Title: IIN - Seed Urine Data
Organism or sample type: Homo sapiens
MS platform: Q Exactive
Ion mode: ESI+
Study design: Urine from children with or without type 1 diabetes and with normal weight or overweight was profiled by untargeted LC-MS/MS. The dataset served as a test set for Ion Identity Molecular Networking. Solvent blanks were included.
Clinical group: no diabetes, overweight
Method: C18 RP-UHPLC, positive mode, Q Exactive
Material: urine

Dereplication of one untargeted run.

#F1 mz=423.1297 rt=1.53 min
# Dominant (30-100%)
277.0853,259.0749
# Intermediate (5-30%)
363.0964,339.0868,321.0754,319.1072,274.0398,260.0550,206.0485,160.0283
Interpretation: Not annotated.

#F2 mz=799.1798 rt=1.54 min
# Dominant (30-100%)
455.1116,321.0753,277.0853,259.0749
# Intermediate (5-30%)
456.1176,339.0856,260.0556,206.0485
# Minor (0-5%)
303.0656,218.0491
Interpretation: No confident match or formula.

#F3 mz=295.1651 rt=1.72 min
# Dominant (30-100%)
295.1646 [C15H23N2O4+ precursor]
# Intermediate (5-30%)
231.1136 [C13H15N2O2+],161.1075 [C10H13N2+],155.1068 [C9H15O2+],149.0593 [C9H9O2+],137.0957 [C9H13O+],130.0499 [C5H8NO3+],121.0649 [C8H9O+],91.0542 [C7H7+]
# Minor (0-5%)
156.1103
Interpretation: Ion formula C15H23N2O4+; adduct and structure open. (p = 0.93)

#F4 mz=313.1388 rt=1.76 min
# Dominant (30-100%)
313.1377 [C14H21N2O6+ precursor],267.1334 [C13H19N2O4+],249.1237 [C13H17N2O3+],237.0869 [C11H13N2O4+],231.0630,219.0764 [C11H11N2O3+],204.1016 [C12H14NO2+],173.0706,85.0284 [C4H5O2+],84.0809 [C5H10N+]
Interpretation: Ion C14H21N2O6+, likely [M+H]+ of C14H20N2O6; structure open. (p = 0.74)

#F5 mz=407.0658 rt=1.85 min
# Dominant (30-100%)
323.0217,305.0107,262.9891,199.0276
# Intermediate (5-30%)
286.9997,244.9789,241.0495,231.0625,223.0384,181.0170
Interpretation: Unknown.

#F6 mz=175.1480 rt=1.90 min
# Dominant (30-100%)
175.1479 [C13H19+ precursor],133.1010 [C10H13+],119.0854 [C9H11+],69.0701 [C5H9+]
# Intermediate (5-30%)
156.1383,130.0650,105.0697 [C8H9+],89.9636,73.0649,61.0110
Interpretation: Ion formula C13H19+; adduct and structure open. (p = 0.98)

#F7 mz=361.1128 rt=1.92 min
# Dominant (30-100%)
185.0808 [C9H13O4+],170.0571 [C8H10O4+•],153.0546 [C8H9O3+]
# Intermediate (5-30%)
275.0704,154.0625,149.0596 [C9H9O2+],141.0182 [C6H5O4+],125.0597 [C7H9O2+],121.0645 [C8H9O+],85.0285 [C4H5O2+]
Interpretation: Ion C15H21O10+, likely [M+H]+ of C15H20O10; structure open. Class: Organooxygen compounds. (p = 0.99)

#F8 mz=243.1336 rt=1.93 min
# Dominant (30-100%)
197.1283 [C10H17N2O2+],132.1018 [C6H14NO2+],130.0498 [C5H8NO3+],129.0657 [C5H9N2O2+],86.0964 [C5H12N+],84.0444 [C4H6NO+]
# Intermediate (5-30%)
243.1351 [C11H19N2O4+ precursor],147.0762 [C5H11N2O3+],114.0913 [C6H12NO+],69.0701 [C5H9+]
Interpretation: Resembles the [M+H]+ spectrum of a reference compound (CCCCCC(=O)NC(CCC(N)=O)C(=O)O, m/z 245.1496); the precursor differs by -H2. (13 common, 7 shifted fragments) Likely C11H18N2O4, observed as [M+H]+. The scaffold is a hypothesis.

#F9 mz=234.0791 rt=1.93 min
# Dominant (30-100%)
197.0809,164.0377 [C5H10NO3S+],163.0755,148.0790 [C6H14NOS+],146.0270 [C5H8NO2S+],143.0702 [C7H11O3+],135.0802 [C9H11O+],78.0373 [C2H8NS+],71.0494 [C4H7O+],69.0702 [C5H9+]
Interpretation: Ion C9H16NO4S+, likely [M+H]+ of C9H15NO4S; structure open. (p = 0.88).
Ranked candidates for C9H15NO4S [M+H]+: CC(C)C(=O)NCCSC(=O)CC(=O)O: 22%; not listed: 78%

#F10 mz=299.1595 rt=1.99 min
# Dominant (30-100%)
170.1179 [C9H16NO2+],153.0909 [C9H13O2+],147.0763 [C5H11N2O3+],130.0499 [C5H8NO3+],129.0657 [C5H9N2O2+],125.0958 [C8H13O+],107.0854 [C8H11+],97.0648 [C6H9O+],85.0284 [C4H5O2+],84.0444 [C4H6NO+]
Interpretation: Ion C14H23N2O5+, likely [M+H]+ of C14H22N2O5; structure open. Class: Carboxylic acids and derivatives. (p = 0.80)

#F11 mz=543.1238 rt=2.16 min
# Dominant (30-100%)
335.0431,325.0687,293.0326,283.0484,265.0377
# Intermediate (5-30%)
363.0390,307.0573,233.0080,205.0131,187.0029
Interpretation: No confident match or formula.

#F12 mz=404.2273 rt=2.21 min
# Dominant (30-100%)
404.2278 [C19H34NO8+ precursor]
# Intermediate (5-30%)
309.1323 [C16H21O6+],225.1118 [C12H17O4+],183.1013 [C10H15O3+],165.0910 [C10H13O2+],147.0804 [C10H11O+],119.0855 [C9H11+],85.0284 [C4H5O2+],81.0336 [C5H5O+],60.0812 [C3H10N+]
Interpretation: Ion C19H34NO8+, likely [M+H]+ of C19H33NO8; structure open. (p = 0.93)

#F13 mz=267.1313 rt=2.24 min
# Dominant (30-100%)
267.1311 [C11H20N2NaO4+ precursor]
# Intermediate (5-30%)
250.1045 [C11H17NNaO4+],169.0582 [C5H10N2NaO3+],152.0316 [C5H7NNaO3+],151.0477 [C5H8N2NaO2+],85.0284 [C4H5O2+]
# Minor (0-5%)
136.0756 [C8H10NO+],130.0498 [C5H8NO3+],124.0366 [C4H7NNaO2+],123.0526 [C4H8N2NaO+]
Interpretation: Ion formula C11H20N2NaO4+; adduct and structure open. (p = 1.00)

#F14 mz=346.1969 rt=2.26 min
# Dominant (30-100%)
201.1232 [C9H17N2O3+],187.1076 [C8H15N2O3+],86.0964 [C5H12N+],72.0810 [C4H10N+]
# Intermediate (5-30%)
229.1178 [C10H17N2O4+],215.1028 [C9H15N2O4+],170.0810 [C8H12NO3+],141.1019 [C7H13N2O+],132.1017 [C6H14NO2+],85.0285 [C4H5O2+]
Interpretation: Ion C15H28N3O6+, likely [M+H]+ of C15H27N3O6; structure open. (p = 0.95).
Ranked candidates for C15H27N3O6 [M+H]+: Val-Asp-Ile, CCC(C)C(NC(=O)C(CC(=O)O)NC(=O)C(N)C(C)C)C(=O)O: 9%; Val-Asp-Leu, CC(C)CC(NC(=O)C(CC(=O)O)NC(=O)C(N)C(C)C)C(=O)O: 7%; not listed: 84%

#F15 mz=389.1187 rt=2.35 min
# Dominant (30-100%)
178.0495 [C9H8NO3+]
# Intermediate (5-30%)
196.0599 [C9H10NO4+],195.0649 [C10H11O4+],177.0545 [C10H9O3+],150.0548 [C8H8NO2+]
# Minor (0-5%)
197.0804 [C10H13O4+],179.0698,179.0526,137.0597,85.0284
Interpretation: Ion C15H21N2O10+, likely [M+NH4]+ of C15H17NO10; structure open. (p = 0.97).
Ranked candidates for C15H17NO10 [M+NH4]+: COc1ccc2c(c1)OC(OC1OC(C(=O)O)C(O)C(O)C1O)C(=O)N2: 50%; Cc1ccc2c(c1)OC(OC1OC(C(=O)O)C(O)C(O)C1O)C(=O)N2O (in silico): 3%; not listed: 47%

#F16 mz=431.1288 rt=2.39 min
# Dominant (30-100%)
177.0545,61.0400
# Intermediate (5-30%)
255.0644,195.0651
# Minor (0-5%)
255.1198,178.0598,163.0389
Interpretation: Not annotated.

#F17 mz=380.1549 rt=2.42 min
# Dominant (30-100%)
187.0963 [C9H15O4+],169.0858 [C9H13O3+],167.1068 [C10H15O2+],151.0753 [C9H11O2+],149.0960 [C10H13O+],141.0908 [C8H13O2+],123.0803 [C8H11O+],107.0855 [C8H11+]
# Intermediate (5-30%)
121.1011 [C9H13+],95.0854 [C7H11+]
Interpretation: Ion C15H26NO10+, likely [M+NH4]+ of C15H22O10; structure open. (p = 0.88)

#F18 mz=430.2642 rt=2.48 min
# Dominant (30-100%)
385.2071 [C16H33O10+],133.0858 [C6H13O3+],103.0389 [C4H7O3+],89.0597 [C4H9O2+]
# Intermediate (5-30%)
177.1124 [C8H17O4+],177.0545 [C10H9O3+],147.0650 [C6H11O4+],131.0703 [C6H11O3+],87.0439 [C4H7O2+],61.0399
Interpretation: Ion C18H40NO10+, likely [M+NH4]+ of C18H36O10; structure open. (p = 0.92).
Ranked candidates for C18H36O10 [M+NH4]+: CCOC(=O)COCCOCCOCCOCCOCCOCCOCCO: 35%; COC(=O)CCOCCOCCOCCOCCOCCOCCOCCO: 13%; not listed: 52%

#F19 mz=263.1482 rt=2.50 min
# Dominant (30-100%)
139.0752 [C8H11O2+],121.0646 [C8H9O+],103.0388 [C4H7O3+],97.0647 [C6H9O+],93.0698 [C7H9+],85.0284 [C4H5O2+],79.0543 [C6H7+]
# Intermediate (5-30%)
213.1120 [C11H17O4+],111.0803 [C7H11O+],57.0339 [C3H5O+]
Interpretation: Ion C12H23O6+, likely [M+H]+ of C12H22O6; structure open. (p = 0.96)

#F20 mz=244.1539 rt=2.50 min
# Dominant (30-100%)
198.1487 [C11H20NO2+],180.1382 [C11H18NO+]
# Intermediate (5-30%)
244.1541 [C12H22NO4+ precursor],226.1437 [C12H20NO3+],191.1065 [C12H15O2+],163.1116 [C11H15O+],161.0959 [C11H13O+],135.1167 [C10H15+],121.1010 [C9H13+],119.0855 [C9H11+]
Interpretation: Ion formula C12H22NO4+; adduct and structure open. (p = 1.00)

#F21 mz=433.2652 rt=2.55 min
# Dominant (30-100%)
219.1339 [C9H19N2O4+],187.1440 [C9H19N2O2+],86.0964 [C5H12N+]
# Intermediate (5-30%)
284.1596 [C13H22N3O4+],215.1391 [C10H19N2O3+],201.1234 [C9H17N2O3+],197.1286 [C10H17N2O2+],189.0870 [C7H13N2O4+],142.1226 [C8H16NO+],132.1019 [C6H14NO2+]
Interpretation: Ion C19H37N4O7+, likely [M+H]+ of C19H36N4O7; structure open. (p = 0.99)

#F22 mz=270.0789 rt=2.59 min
# Dominant (30-100%)
107.0491 [C7H7O+]
# Intermediate (5-30%)
233.1169,164.0377 [C5H10NO3S+],130.0499 [C5H8NO3+],123.0803 [C8H11O+],122.0269 [C3H8NO2S+],95.0854 [C7H11+],85.0285 [C4H5O2+],84.0444 [C4H6NO+]
# Minor (0-5%)
187.1120
Interpretation: Ion C12H16NO4S+, likely [M+H]+ of C12H15NO4S; structure open. (p = 0.97)

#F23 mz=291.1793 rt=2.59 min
# Dominant (30-100%)
195.1379 [C12H19O2+]
# Intermediate (5-30%)
255.1581 [C14H23O4+],245.0949,177.1275 [C12H17O+],159.1167 [C12H15+],133.1008 [C10H13+],109.1011 [C8H13+],95.0855 [C7H11+],93.0699 [C7H9+],81.0699 [C6H9+]
Interpretation: Ion C14H27O6+, likely [M+H]+ of C14H26O6; structure open. (p = 0.91)

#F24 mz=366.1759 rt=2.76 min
# Dominant (30-100%)
173.1171 [C9H17O3+],155.1065 [C9H15O2+],137.0960 [C9H13O+],119.0854 [C9H11+]
# Intermediate (5-30%)
141.0182 [C6H5O4+],114.0660,109.1012 [C8H13+],99.0804 [C6H11O+],95.0854 [C7H11+],93.0698 [C7H9+]
Interpretation: Ion C15H28NO9+, likely [M+NH4]+ of C15H24O9; structure open. (p = 0.97)

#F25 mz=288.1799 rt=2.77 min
# Dominant (30-100%)
235.1326 [C14H19O3+],217.1224 [C14H17O2+],215.1067,193.1219 [C12H17O2+],191.1066 [C12H15O2+],187.1117 [C13H15O+],175.1116 [C12H15O+],171.1167 [C13H15+],74.0602,61.0400
Interpretation: Ion formula C14H26NO5+; adduct and structure open. (p = 1.00)

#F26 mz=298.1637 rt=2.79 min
# Dominant (30-100%)
298.1641 [C15H24NO5+ precursor],85.0284 [C4H5O2+]
# Intermediate (5-30%)
239.0909 [C12H15O5+],155.0702 [C8H11O3+],109.0647 [C7H9O+],60.0812 [C3H10N+]
# Minor (0-5%)
144.1017 [C7H14NO2+],61.0400
Interpretation: Ion formula C15H24NO5+; adduct and structure open. This ion alone may not settle the call. (p = 0.91)

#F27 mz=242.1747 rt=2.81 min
# Dominant (30-100%)
242.1743 [C13H24NO3+ precursor],224.1642 [C13H22NO2+],207.1013,206.1539 [C13H20NO+],189.0907,179.1066 [C11H15O2+],165.0905 [C10H13O2+],161.0960 [C11H13O+],147.0804 [C10H11O+],119.0854 [C9H11+]
Interpretation: Ion formula C13H24NO3+; adduct and structure open. (p = 0.98)

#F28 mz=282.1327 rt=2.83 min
# Dominant (30-100%)
165.0548 [C9H9O3+],136.0756 [C8H10NO+]
# Intermediate (5-30%)
236.1271 [C13H18NO3+],182.0807 [C9H12NO3+],178.0579,150.0773,135.0438 [C8H7O2+],93.0699 [C7H9+],85.0283 [C4H5O2+],61.0400
Interpretation: Ion C14H20NO5+, likely [M+H]+ of C14H19NO5; structure open. (p = 0.95).
Ranked candidates for C14H19NO5 [M+H]+: CC(C)C(O)C(=O)NC(Cc1ccc(O)cc1)C(=O)O (in silico): 11%; not listed: 89%

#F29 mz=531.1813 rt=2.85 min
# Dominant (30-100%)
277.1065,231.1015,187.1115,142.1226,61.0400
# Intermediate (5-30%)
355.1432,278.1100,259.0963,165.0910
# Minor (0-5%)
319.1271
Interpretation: No annotation.

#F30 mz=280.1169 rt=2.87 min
# Dominant (30-100%)
216.1019 [C13H14NO2+],166.0862 [C9H12NO2+],120.0807 [C8H10N+],87.0440 [C4H7O2+]
# Intermediate (5-30%)
262.1070 [C14H16NO4+],244.0965 [C14H14NO3+],188.1067 [C12H14NO+],177.0544 [C10H9O3+],131.0489 [C9H7O+],115.0389 [C5H7O3+]
Interpretation: Ion C14H18NO5+, likely [M+H]+ of C14H17NO5; structure open. (p = 0.97).
Ranked candidates for C14H17NO5 [M+H]+: 5-[[(1S)-1-carboxy-2-phenylethyl]amino]-5-oxopentanoic acid, O=C(O)CCCC(=O)NC(Cc1ccccc1)C(=O)O: 14%; CC(CC(=O)NC(Cc1ccccc1)C(=O)O)C(=O)O (in silico): 4%; CC(CC(=O)O)C(=O)NC(Cc1ccccc1)C(=O)O (in silico): 4%; not listed: 78%

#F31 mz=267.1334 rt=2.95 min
# Dominant (30-100%)
162.0912 [C10H12NO+],134.0963 [C9H12N+]
# Intermediate (5-30%)
239.1388 [C12H19N2O3+],197.1282 [C10H17N2O2+],197.0807 [C10H13O4+],161.1072 [C10H13N2+],135.0997
# Minor (0-5%)
225.1233 [C11H17N2O3+],130.0861,84.0808
Interpretation: Ion formula C13H19N2O4+; adduct and structure open. (p = 0.98)

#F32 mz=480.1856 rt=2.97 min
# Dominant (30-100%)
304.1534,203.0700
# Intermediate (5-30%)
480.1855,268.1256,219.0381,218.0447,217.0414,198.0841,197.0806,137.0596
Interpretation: No confident match or formula.

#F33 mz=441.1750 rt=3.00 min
# Dominant (30-100%)
247.1324 [C15H19O3+],229.1221 [C15H17O2+],201.1271 [C14H17O+],187.1115 [C13H15O+]
# Intermediate (5-30%)
229.1436 [C12H21O4+],205.1223 [C13H17O2+],173.1323 [C13H17+],163.0752 [C10H11O2+],149.0961 [C10H13O+],135.0802 [C9H11O+]
Interpretation: Ion C21H29O10+, likely [M+H]+ of C21H28O10; structure open. (p = 0.97)

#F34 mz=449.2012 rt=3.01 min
# Dominant (30-100%)
255.1585 [C14H23O4+],237.1486 [C14H21O3+],221.1536 [C14H21O2+],219.1380 [C14H19O2+],201.1271 [C14H17O+],173.1323 [C13H17+],85.0285 [C4H5O2+]
# Intermediate (5-30%)
209.1536 [C13H21O2+],203.1433 [C14H19O+],191.1427 [C13H19O+]
Interpretation: Ion formula C20H33O11+; adduct and structure open. (p = 0.99)

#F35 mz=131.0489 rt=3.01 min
# Dominant (30-100%)
131.0490 [C9H7O+ precursor],103.0541 [C8H7+]
# Intermediate (5-30%)
116.9970,98.9864,98.0236,89.0183,84.0444,77.0129,61.0400
# Minor (0-5%)
104.0574
Interpretation: Ion formula C9H7O+; adduct and structure open. (p = 0.94).
Ranked candidates: Indenone, O=C1C=Cc2ccccc21 as [M+H]+: 5%; Cinnamic acid, O=C(O)C=Cc1ccccc1 as [M+H-H2O]+: 5%; not listed: 90%

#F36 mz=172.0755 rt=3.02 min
# Dominant (30-100%)
172.0755 [C11H10NO+ precursor],130.0650 [C9H8N+]
# Intermediate (5-30%)
154.0860,126.0912,114.0911,100.0756,97.0647,89.0708,72.0446 [C3H6NO+],69.0701
Interpretation: Ion formula C11H10NO+; adduct and structure open. (p = 0.90)

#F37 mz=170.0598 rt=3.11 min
# Dominant (30-100%)
170.0598 [C11H8NO+ precursor]
# Intermediate (5-30%)
142.0650 [C10H8N+],115.0541 [C9H7+]
# Minor (0-5%)
143.0686,124.0867,116.0572,109.1010,95.0126,81.0699
Interpretation: Ion formula C11H8NO+; adduct and structure open. (p = 1.00).
Ranked candidates for C11H9NO2 [M+H-H2O]+: Indoleacrylic acid, O=C(O)C=Cc1c[nH]c2ccccc12: 30%; 3-amino-2-naphthoic acid, Nc1cc2ccccc2cc1C(=O)O: 4%; not listed: 66%

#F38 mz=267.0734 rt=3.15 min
# Dominant (30-100%)
267.0738 [C13H12N2NaO3+ precursor],192.0418 [C11H7NNaO+],170.0599 [C11H8NO+],98.0212 [C2H5NNaO2+]
# Intermediate (5-30%)
231.1017,207.1018,203.1068,165.0547 [C9H9O3+],149.0961,107.0490 [C7H7O+]
Interpretation: Ion C13H12N2NaO3+, likely [M+Na]+ of C13H12N2O3; structure open. (p = 0.96).
Ranked candidates for C13H12N2O3 [M+Na]+: Indolyl-3-acryloylglycine, O=C(O)CNC(=O)C=Cc1c[nH]c2ccccc12: 18%; 2-[3-(1H-indol-2-yl)prop-2-enoylamino]acetic acid, O=C(O)CNC(=O)C=Cc1cc2ccccc2[nH]1: 18%; not listed: 64%
